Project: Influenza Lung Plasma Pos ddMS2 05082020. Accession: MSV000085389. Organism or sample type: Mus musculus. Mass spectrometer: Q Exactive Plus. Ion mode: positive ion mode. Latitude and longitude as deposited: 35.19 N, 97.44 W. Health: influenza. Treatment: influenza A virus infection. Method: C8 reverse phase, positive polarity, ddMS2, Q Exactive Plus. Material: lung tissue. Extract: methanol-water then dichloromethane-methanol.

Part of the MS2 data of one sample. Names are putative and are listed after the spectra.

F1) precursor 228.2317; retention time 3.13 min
- 57.0707/40 <C4H9+>
- 71.0863/28 <C5H11+>
- 85.1018/13 <C6H13+>
- 163.9651/2
- 228.2323/100 <C14H30NO+ precursor>
F2) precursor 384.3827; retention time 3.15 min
- 57.0707/21 <C4H9+>
- 62.0608/4 <C2H8NO+>
- 67.0551/3 <C5H7+>
- 71.0862/16 <C5H11+>
- 81.0705/7 <C6H9+>
- 85.1018/3 <C6H13+>
- 184.0737/3
- 185.1539/56 <C11H21O2+>
- 226.2530/54 <C15H32N+>
- 244.2636/14 <C15H34NO+>
- 384.3833/100 <C24H50NO2+ precursor>
F3) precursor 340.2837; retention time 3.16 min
- 55.0551/11 <C4H7+>
- 60.0452/21 <C2H6NO+>
- 67.0550/9 <C5H7+>
- 69.0706/17 <C5H9+>
- 81.0705/12 <C6H9+>
- 83.0861/13 <C6H11+>
- 95.0860/11 <C7H11+>
- 97.1017/7 <C7H13+>
- 109.1016/7 <C8H13+>
- 142.1592/10 <C9H20N+>
- 154.1228/4 <C9H16NO+>
- 280.2635/21 <C18H34NO+>
- 298.2739/26 <C18H36NO2+>
- 340.2846/100 <C20H38NO3+ precursor>
F4) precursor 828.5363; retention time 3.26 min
- 60.0816/8 <C3H10N+>
- 71.0736/4
- 86.0970/37 <C5H12N+>
- 98.9847/4
- 125.0001/25
- 184.0736/100
- 828.5383/4 <C42H80NNaO11P+ precursor>
F5) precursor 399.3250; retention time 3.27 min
- 69.0706/15 <C5H9+>
- 81.0704/14 <C6H9+>
- 93.0704/9 <C7H9+>
- 95.0861/16 <C7H11+>
- 105.0703/10 <C8H9+>
- 107.0860/11 <C8H11+>
- 109.1015/7 <C8H13+>
- 133.1012/7 <C10H13+>
- 145.1013/7 <C11H13+>
- 157.1015/9 <C12H13+>
- 159.1171/10 <C12H15+>
- 184.0736/14
- 381.3155/21 <C27H41O+>
- 399.3257/100 <C27H43O2+ precursor>
F6) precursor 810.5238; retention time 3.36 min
- 60.0816/6 <C3H10N+>
- 71.0737/10
- 71.0862/5 <C5H11+>
- 86.0970/68 <C5H12N+>
- 125.0001/20
- 146.9819/19 <C2H5NaO4P+>
- 184.0737/100
- 627.4588/30 <C39H64O4P+>
- 751.4505/33
- 810.5188/14
F7) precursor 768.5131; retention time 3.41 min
- 57.0707/14 <C4H9+>
- 67.0550/14 <C5H7+>
- 71.0736/16
- 81.0705/13 <C6H9+>
- 86.0970/97 <C5H12N+>
- 91.0547/10 <C7H7+>
- 95.0860/14 <C7H11+>
- 125.0001/24
- 146.9819/26 <C2H5NaO4P+>
- 184.0736/100
- 585.4486/66
- 627.5388/15
- 709.4394/50
- 768.5103/15 <C40H76NNaO9P+ precursor>
F8) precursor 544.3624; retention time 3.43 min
- 57.0707/9 <C4H9+>
- 81.0705/7 <C6H9+>
- 86.0607/9
- 91.0548/23 <C7H7+>
- 105.0702/13 <C8H9+>
- 127.0757/11 <C7H11O2+>
- 133.1014/100 <C10H13+>
- 149.0964/7 <C10H13O+>
- 153.0912/12 <C9H13O2+>
- 184.0733/7
- 213.1486/9 <C12H21O3+>
- 231.1593/7 <C12H23O4+>
- 270.2792/14 <C17H36NO+>
- 288.2897/11 <C17H38NO2+>
F9) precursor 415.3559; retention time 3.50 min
- 57.0707/7 <C4H9+>
- 67.0548/5 <C5H7+>
- 69.0706/6 <C5H9+>
- 81.0705/17 <C6H9+>
- 93.0704/6 <C7H9+>
- 95.0860/16 <C7H11+>
- 107.0859/6 <C8H11+>
- 109.1015/8 <C8H13+>
- 119.0859/20 <C9H11+>
- 147.1169/5 <C11H15+>
- 175.1120/5 <C12H15O+>
- 379.3361/6 <C28H43+>
- 397.3471/16 <C28H45O+>
- 415.3570/100 <C28H47O2+ precursor>
F10) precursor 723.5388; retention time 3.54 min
- 57.0343/11 <C3H5O+>
- 59.0499/53 <C3H7O+>
- 67.0550/14 <C5H7+>
- 71.0736/18
- 81.0704/14 <C6H9+>
- 86.0970/100 <C5H12N+>
- 87.0445/8 <C4H7O2+>
- 95.0860/10 <C7H11+>
- 117.0915/10 <C6H13O2+>
- 146.9818/47 <C2H5NaO4P+>
- 184.0733/19
- 540.4759/55 <C34H63NNaO2+>
- 664.4668/92
- 723.5424/47 <C39H77N2NaO6P+ precursor>
F11) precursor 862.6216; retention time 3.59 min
- 67.0549/4 <C5H7+>
- 81.0705/5 <C6H9+>
- 82.0657/17 <C5H8N+>
- 86.0970/9 <C5H12N+>
- 95.0861/4 <C7H11+>
- 125.0001/4
- 184.0735/20 <C9H12O4+•>
- 252.2687/8 <C17H34N+>
- 264.2685/100 <C18H34N+>
- 282.2788/9
- 502.4986/9 <C34H64NO+>
- 520.5092/41 <C34H66NO2+>
- 844.6161/5 <C46H86NO12+>
F12) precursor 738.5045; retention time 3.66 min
- 57.0707/17 <C4H9+>
- 67.0549/24 <C5H7+>
- 69.0706/15 <C5H9+>
- 79.0549/19 <C6H7+>
- 81.0705/24 <C6H9+>
- 86.0970/33 <C5H12N+>
- 91.0547/25 <C7H7+>
- 93.0704/14 <C7H9+>
- 95.0861/24 <C7H11+>
- 105.0702/13 <C8H9+>
- 125.0001/22 <C2H6O4P+>
- 184.0736/100 <C5H15NO4P+>
- 313.2733/21
- 597.4880/77
F13) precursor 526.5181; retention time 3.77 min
- 57.0707/19 <C4H9+>
- 67.0550/4 <C5H7+>
- 70.0659/13
- 71.0863/10 <C5H11+>
- 81.0706/4 <C6H9+>
- 85.1018/6 <C6H13+>
- 88.0400/7
- 88.0763/21
- 95.0861/4 <C7H11+>
- 102.0919/11
- 270.2793/40 <C17H36NO+>
- 283.2633/50 <C18H35O2+>
- 341.3052/9 <C21H41O3+>
- 526.5206/100 <C33H68NO3+ precursor>
F14) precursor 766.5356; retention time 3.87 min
- 57.0707/8 <C4H9+>
- 67.0550/17 <C5H7+>
- 69.0706/10 <C5H9+>
- 79.0549/11 <C6H7+>
- 81.0705/17 <C6H9+>
- 86.0970/29 <C5H12N+>
- 91.0548/19 <C7H7+>
- 93.0704/11 <C7H9+>
- 95.0860/15 <C7H11+>
- 105.0704/8 <C8H9+>
- 125.0001/20
- 184.0736/100
- 339.2894/14
- 625.5184/62 <C39H70NaO4+>
F15) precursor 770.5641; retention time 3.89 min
- 60.0816/7 <C3H10N+>
- 86.0970/35 <C5H12N+>
- 125.0001/22 <C2H6O4P+>
- 184.0736/100 <C5H15NO4P+>
F16) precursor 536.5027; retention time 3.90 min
- 55.0552/5 <C4H7+>
- 67.0551/4 <C5H7+>
- 79.0550/4 <C6H7+>
- 81.0707/5 <C6H9+>
- 82.0658/17 <C5H8N+>
- 95.0862/6 <C7H11+>
- 96.0813/5 <C6H10N+>
- 250.2524/9
- 262.2529/100 <C18H32N+>
- 280.2634/8 <C18H34NO+>
- 518.4898/13
F17) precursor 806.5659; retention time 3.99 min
- 60.0816/6 <C3H10N+>
- 86.0970/30 <C5H12N+>
- 125.0001/20 <C2H6O4P+>
- 184.0736/100 <C5H15NO4P+>
F18) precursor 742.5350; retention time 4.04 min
- 57.0707/4 <C4H9+>
- 60.0816/5 <C3H10N+>
- 67.0549/5 <C5H7+>
- 71.0737/4
- 81.0705/7 <C6H9+>
- 86.0970/32 <C5H12N+>
- 95.0861/6 <C7H11+>
- 125.0001/21
- 146.9820/7 <C2H5NaO4P+>
- 184.0736/100
- 601.5186/15 <C37H70NaO4+>
F19) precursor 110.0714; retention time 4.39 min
- 56.0502/1 <C3H6N+>
- 67.0299/1 <C3H3N2+>
- 68.0503/9 <C4H6N+>
- 69.0455/17 <C3H5N2+>
- 77.9994/2
- 81.0454/1 <C4H5N2+>
- 83.0610/4 <C4H7N2+>
- 87.0047/15
- 93.0452/3 <C5H5N2+>
- 96.0098/2
- 110.0718/100 <C5H8N3+ precursor>
F20) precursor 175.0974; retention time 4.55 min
- 54.0348/7 <C3H4N+>
- 66.0347/15 <C4H4N+>
- 81.0454/7 <C4H5N2+>
- 83.0608/22
- 91.0550/6
- 93.0453/32 <C5H5N2+>
- 95.0606/7 <C5H7N2+>
- 105.0704/6
- 107.0609/20 <C6H7N2+>
- 119.0859/8
- 134.0718/69 <C7H8N3+>
- 135.0794/59 <C7H9N3+•>
- 148.0870/20 <C8H10N3+>
- 175.0982/100 <C9H11N4+ precursor>
F21) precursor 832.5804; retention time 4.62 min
- 67.0549/14 <C5H7+>
- 71.0736/17
- 79.0549/9 <C6H7+>
- 81.0704/12 <C6H9+>
- 86.0970/100 <C5H12N+>
- 91.0548/18 <C7H7+>
- 93.0702/9 <C7H9+>
- 95.0860/15 <C7H11+>
- 124.9999/14
- 146.9819/69 <C2H5NaO4P+>
- 184.0736/57
- 649.5161/65
- 773.5102/37 <C43H75NaO8P+>
- 832.5753/31
F22) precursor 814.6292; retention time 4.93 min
- 60.0816/6 <C3H10N+>
- 86.0970/30 <C5H12N+>
- 125.0001/19 <C2H6O4P+>
- 184.0737/100 <C5H15NO4P+>
- 185.0773/6
F23) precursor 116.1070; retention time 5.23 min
- 58.0660/5 <C3H8N+>
- 59.9911/6
- 60.0452/44 <C2H6NO+>
- 70.0658/100 <C4H8N+>
- 88.0219/6
- 88.0762/5 <C4H10NO+>
- 116.1073/20 <C6H14NO+ precursor>
F24) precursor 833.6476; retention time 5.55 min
- 67.0549/10 <C5H7+>
- 69.0707/5 <C5H9+>
- 71.0737/20
- 79.0549/6 <C6H7+>
- 81.0705/10 <C6H9+>
- 86.0970/100 <C5H12N+>
- 91.0548/8 <C7H7+>
- 93.0705/6 <C7H9+>
- 95.0861/9 <C7H11+>
- 146.9819/62 <C2H5NaO4P+>
- 184.0734/8
- 650.5062/12
- 650.5850/33
- 774.5858/63

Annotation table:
F1 (228.2317): Composition C14H30NO+; not identified further. Confidence 1.00.
F2 (384.3827): C24H50NO2+; most likely C24H49NO2 as [M+H]+. No structure assigned. Confidence 0.98.
Possible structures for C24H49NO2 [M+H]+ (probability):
- CCCCCCCCCCCCCNCCOC(=O)CCCCCCCC (in silico) (13%)
- something else (87%)
F3 (340.2837): C20H38NO3+; most likely C20H37NO3 as [M+H]+. No structure assigned. Class: Fatty Acyls.
F4 (828.5363): Composition C42H80NNaO11P+; not identified further. Class: Glycerophospholipids. This ion alone may not settle the call. Confidence 0.93.
F5 (399.3250): Precursor ion composition C27H43O2+; no structure assigned.
F6 (810.5238): Composition C42H78NNaO10P+; not identified further. Class: Glycerophospholipids. This ion alone may not settle the call. Confidence 0.94.
F7 (768.5131): Composition C40H76NNaO9P+; not identified further. Class: Glycerophospholipids. This ion alone may not settle the call.
F8 (544.3624): Best ion formula, uncertain: C32H50NO6+. Confidence 0.75.
F9 (415.3559): Composition C28H47O2+; not identified further. Class: Steroids and steroid derivatives.
F10 (723.5388): C39H77N2NaO6P+; most likely C39H77N2O6P as [M+Na]+. No structure assigned. Class: Sphingolipids. Confidence 0.95.
F11 (862.6216): C46H88NO13+; most likely C46H87NO13 as [M+H]+. No structure assigned. Class: Sphingolipids. Confidence 0.98.
F12 (738.5045): Composition C41H73NO8P+; not identified further. Class: Glycerophospholipids. Confidence 0.98.
F13 (526.5181): Composition C33H68NO3+; not identified further.
F14 (766.5356): Composition C41H78NNaO8P+; not identified further. Class: Glycerophospholipids. This ion alone may not settle the call.
F15 (770.5641): Composition C43H81NO8P+; not identified further. Class: Glycerophospholipids.
F16 (536.5027): C34H66NO3+; most likely C34H65NO3 as [M+H]+. No structure assigned. Class: Sphingolipids. Confidence 0.98.
F17 (806.5659): [M+H]+ of PC 38:6, C46H80NO8P.
F18 (742.5350): Composition C39H78NNaO8P+; not identified further. Class: Glycerophospholipids. This ion alone may not settle the call. Confidence 0.96.
F19 (110.0714): Composition C5H8N3+; not identified further.
F20 (175.0974): Level 3: related to the [M+H-H2O]+ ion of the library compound, CCc1noc(C2CN=CNC2)n1, with +C (+12.0000 Da). Ion formula C9H11N4+. The formula is firmer than the structure.
F21 (832.5804): Best ion formula, uncertain: C46H84NNaO8P+.
F22 (814.6292): [M+H]+ of PC 38:2, C46H88NO8P (rule-based lipid annotation). Only the total of carbons and double bonds is known.
F23 (116.1070): Composition C6H14NO+; not identified further. Confidence 1.00.
F24 (833.6476): C47H91N2NaO6P+; most likely C47H91N2O6P as [M+Na]+. No structure assigned.
